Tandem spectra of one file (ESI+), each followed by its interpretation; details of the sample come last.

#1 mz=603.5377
strong (>30%): 95.0861 [C7H11+] 121.1020 [C9H13+] 135.1177 [C10H15+] 265.2544 [C18H33O+] 603.5387 [C39H71O4+ (precursor)]
medium (5-30%): 93.0705 [C7H9+] 97.1018 [C7H13+] 107.0862 [C8H11+] 109.1019 [C8H13+] 111.1175 [C8H15+] 123.1176 [C9H15+] 149.1335 [C11H17+] 153.1284 [C10H17O+] 247.2437 [C18H31+]
Which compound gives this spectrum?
C39H71O4+; most likely C39H72O5 as [M+H-H2O]+. No structure assigned. Confidence 0.96. RT = 1276 s

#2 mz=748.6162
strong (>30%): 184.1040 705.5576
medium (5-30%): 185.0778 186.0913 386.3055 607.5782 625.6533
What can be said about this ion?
Not annotated. RT = 1301 s

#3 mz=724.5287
strong (>30%): 120.9669 164.0094 [C2H8NNaO4P+] 279.2701 [C19H35O+] 561.5277 [C37H69O3+] 681.4874 [C37H71NaO7P+ (loss of C2H5N)]
medium (5-30%): 95.0861 [C7H11+] 97.0654 [C6H9O+] 97.1018 [C7H13+] 109.1019 [C8H13+] 121.1019 [C9H13+] 135.1177 [C10H15+] 145.9987 [C2H6NNaO3P+] 441.2404 [C21H39NaO6P+] 583.5100 [C37H68NaO3+]
Best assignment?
C39H76NNaO7P+; most likely C39H76NO7P as [M+Na]+. No structure assigned. Class: Glycerophospholipids. Confidence 0.95. RT = 1314 s

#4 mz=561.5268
strong (>30%): 95.0860 [C7H11+] 121.1018 [C9H13+] 279.2697 [C19H35O+] 561.5273 [C37H69O3+ (precursor)]
medium (5-30%): 93.0704 [C7H9+] 97.0652 [C6H9O+] 97.1017 [C7H13+] 107.0861 [C8H11+] 109.1017 [C8H13+] 111.1172 [C8H15+] 123.1174 [C9H15+] 135.1176 [C10H15+] 149.1332 [C11H17+] 543.5169 [C37H67O2+ (loss of H2O)]
What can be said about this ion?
Ion formula probably C37H69O3+. Confidence 0.87. RT = 1319 s

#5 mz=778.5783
strong (>30%): 387.2913 [C25H39O3+]
medium (5-30%): 93.0704 [C7H9+] 95.0860 [C7H11+] 294.3171 [C20H40N+] 392.2943 [C20H43NO4P+] 415.3226 [C27H43O3+]
weak (<5%): 91.0547 [C7H7+] 107.0861 [C8H11+] 119.0861 [C9H11+] 121.1018 [C9H13+] 361.2756 [C23H37O3+]
What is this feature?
Composition C45H81NO7P+; not identified further. Class: Glycerophospholipids. Confidence 1.00. RT = 1326 s

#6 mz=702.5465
strong (>30%): 311.2600 [C19H35O3+] 339.2914 [C21H39O3+]
medium (5-30%): 266.2858 [C18H36N+] 313.2756 [C19H37O3+] 364.2631 [C18H39NO4P+] 392.2947 [C20H43NO4P+]
weak (<5%): 294.3170 [C20H40N+]
What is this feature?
C39H77NO7P+; most likely C39H76NO7P as [M+H]+. No structure assigned. Class: Glycerophospholipids. Confidence 0.98. RT = 1333 s

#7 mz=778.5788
strong (>30%): 387.2915 [C25H39O3+]
medium (5-30%): 91.0546 [C7H7+] 93.0704 [C7H9+] 95.0861 [C7H11+] 107.0861 [C8H11+] 119.0861 [C9H11+] 121.1020 [C9H13+] 146.9826 184.0744 [C5H15NO4P+] 294.3171 [C20H40N+] 392.2945 [C20H43NO4P+]
weak (<5%): 131.0864 [C10H11+] 133.1021 [C10H13+] 632.5731
Best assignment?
Composition C45H81NO7P+; not identified further. Confidence 1.00. RT = 1335 s

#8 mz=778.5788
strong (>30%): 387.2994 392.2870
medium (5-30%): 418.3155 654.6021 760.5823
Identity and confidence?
Composition C45H81NO7P+; not identified further. Confidence 0.97. RT = 1336 s

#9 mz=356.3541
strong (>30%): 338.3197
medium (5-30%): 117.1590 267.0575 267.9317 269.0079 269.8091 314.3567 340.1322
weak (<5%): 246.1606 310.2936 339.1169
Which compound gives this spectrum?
Composition C22H46NO2+; not identified further. Confidence 0.97. RT = 1345 s

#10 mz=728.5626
strong (>30%): 337.2754 [C21H37O3+] 365.3067 [C23H41O3+]
medium (5-30%): 95.0860 [C7H11+] 109.1017 [C8H13+] 129.0553 [C6H9O3+] 161.1333 [C12H17+] 266.2855 [C18H36N+] 273.2591 [C20H33+] 339.2910 [C21H39O3+] 364.2629 [C18H39NO4P+] 392.2942 [C20H43NO4P+]
weak (<5%): 97.1017 [C7H13+] 123.1174 [C9H15+]
Identity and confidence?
C41H79NO7P+; most likely C41H78NO7P as [M+H]+. No structure assigned. Class: Glycerophospholipids. Confidence 1.00. RT = 1348 s

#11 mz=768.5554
strong (>30%): 120.9669 164.0094 [C2H8NNaO4P+] 605.5544 [C39H73O4+] 627.5364 [C39H72NaO4+]
medium (5-30%): 145.9988 [C2H6NNaO3P+] 441.2405 [C21H39NaO6P+] 606.5573 628.5398 725.5137 [C39H75NaO8P+ (loss of C2H5N)]
What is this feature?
[M+Na]+ of PE 36:1, C41H80NO8P. Confidence 0.97. RT = 1350 s

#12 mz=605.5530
strong (>30%): 95.0861 [C7H11+] 109.1018 [C8H13+] 605.5540 [C39H73O4+ (precursor)]
medium (5-30%): 97.1017 [C7H13+] 111.1174 [C8H15+] 121.1019 [C9H13+] 123.1175 [C9H15+] 135.1176 [C10H15+] 137.1333 [C10H17+] 149.1334 [C11H17+] 247.2435 [C18H31+] 265.2542 [C18H33O+] 267.2697 [C18H35O+]
weak (<5%): 151.1491 [C11H19+]
What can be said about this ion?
Composition C39H73O4+; not identified further. Confidence 0.96. RT = 1352 s

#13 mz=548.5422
strong (>30%): 264.2703 [C18H34N+]
medium (5-30%): 252.2703 [C17H34N+] 282.2809 [C18H36NO+]
Which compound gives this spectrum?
Head-group and chain ions give ceramide: Cer 18:1;O2/18:0, C36H71NO3, [M+H-H2O]+. RT = 1356 s

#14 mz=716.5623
strong (>30%): 339.2910 [C21H39O3+] 353.3068 [C22H41O3+]
medium (5-30%): 280.3014 [C19H38N+] 325.2753 [C20H37O3+] 367.3223 [C23H43O3+] 378.2786 [C19H41NO4P+]
weak (<5%): 95.0860 [C7H11+] 364.2631 [C18H39NO4P+]
Annotation?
C40H79NO7P+; most likely C40H78NO7P as [M+H]+. No structure assigned. Class: Glycerophospholipids. Confidence 1.00. RT = 1357 s

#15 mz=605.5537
strong (>30%): 95.0860 [C7H11+] 97.1017 [C7H13+] 109.1018 [C8H13+] 605.5538 [C39H73O4+ (precursor)]
medium (5-30%): 107.0861 [C8H11+] 111.1174 [C8H15+] 121.1018 [C9H13+] 123.1175 [C9H15+] 135.1176 [C10H15+] 137.1332 [C10H17+] 149.1333 [C11H17+] 247.2435 [C18H31+] 265.2541 [C18H33O+] 267.2696 [C18H35O+]
Identity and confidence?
Composition C39H73O4+; not identified further. Confidence 0.96. RT = 1361 s

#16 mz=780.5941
strong (>30%): 391.3229 [C25H43O3+] 417.3388 [C27H45O3+]
medium (5-30%): 93.0705 [C7H9+] 95.0861 [C7H11+] 109.1018 [C8H13+] 121.1019 [C9H13+] 266.2859 [C18H36N+] 364.2632 [C18H39NO4P+] 390.2792 [C20H41NO4P+]
weak (<5%): 107.0862 [C8H11+] 135.1177 [C10H15+] 292.3017 [C20H38N+]
Annotation?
Composition C45H83NO7P+; not identified further. Class: Glycerophospholipids. Confidence 0.98. RT = 1363 s

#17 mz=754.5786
strong (>30%): 363.2918 [C23H39O3+] 391.3233 [C25H43O3+]
medium (5-30%): 93.0704 [C7H9+] 95.0861 [C7H11+] 109.1019 [C8H13+] 121.1020 [C9H13+] 129.0554 [C6H9O3+] 135.1178 [C10H15+] 205.1965 [C15H25+] 266.2859 [C18H36N+] 294.3177 [C20H40N+] 364.2636 [C18H39NO4P+] 392.2951 [C20H43NO4P+]
weak (<5%): 107.0862 [C8H11+]
Which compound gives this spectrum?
Composition C43H81NO7P+; not identified further. Confidence 1.00. RT = 1366 s

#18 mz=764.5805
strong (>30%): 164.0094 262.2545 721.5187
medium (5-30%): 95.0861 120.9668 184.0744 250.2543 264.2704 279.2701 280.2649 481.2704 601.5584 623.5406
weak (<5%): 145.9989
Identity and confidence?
Unknown. RT = 1367 s

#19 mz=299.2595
strong (>30%): 299.2596 [C18H35O3+ (precursor)]
medium (5-30%): 95.0860 [C7H11+] 109.1017 [C8H13+] 225.2225 [C15H29O+ (loss of C3H6O2)] 243.2331 [C15H31O2+ (loss of C3H4O)]
weak (<5%): 97.1017 [C7H13+] 103.0759 [C5H11O2+] 111.1174 [C8H15+] 117.0916 [C6H13O2+] 123.1174 [C9H15+] 125.1329 [C9H17+] 137.1331 [C10H17+] 151.1489 [C11H19+] 207.2118 [C15H27+ (loss of C3H8O3)]
Best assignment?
Composition C18H35O3+; not identified further. Confidence 0.99. RT = 1373 s

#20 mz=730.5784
strong (>30%): 339.2908 [C21H39O3+]
medium (5-30%): 294.3167 [C20H40N+] 367.3221 [C23H43O3+] 392.2939 [C20H43NO4P+]
Best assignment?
Composition C41H81NO7P+; not identified further. Class: Glycerophospholipids. Confidence 0.99. RT = 1394 s

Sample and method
Sample origin: Homo sapiens
Acquired on: LTQ Orbitrap Velos
Run details: time: 48 h; strain: HEK293T; treatment: viral protein NSP9 plasmid; material: cells
Study: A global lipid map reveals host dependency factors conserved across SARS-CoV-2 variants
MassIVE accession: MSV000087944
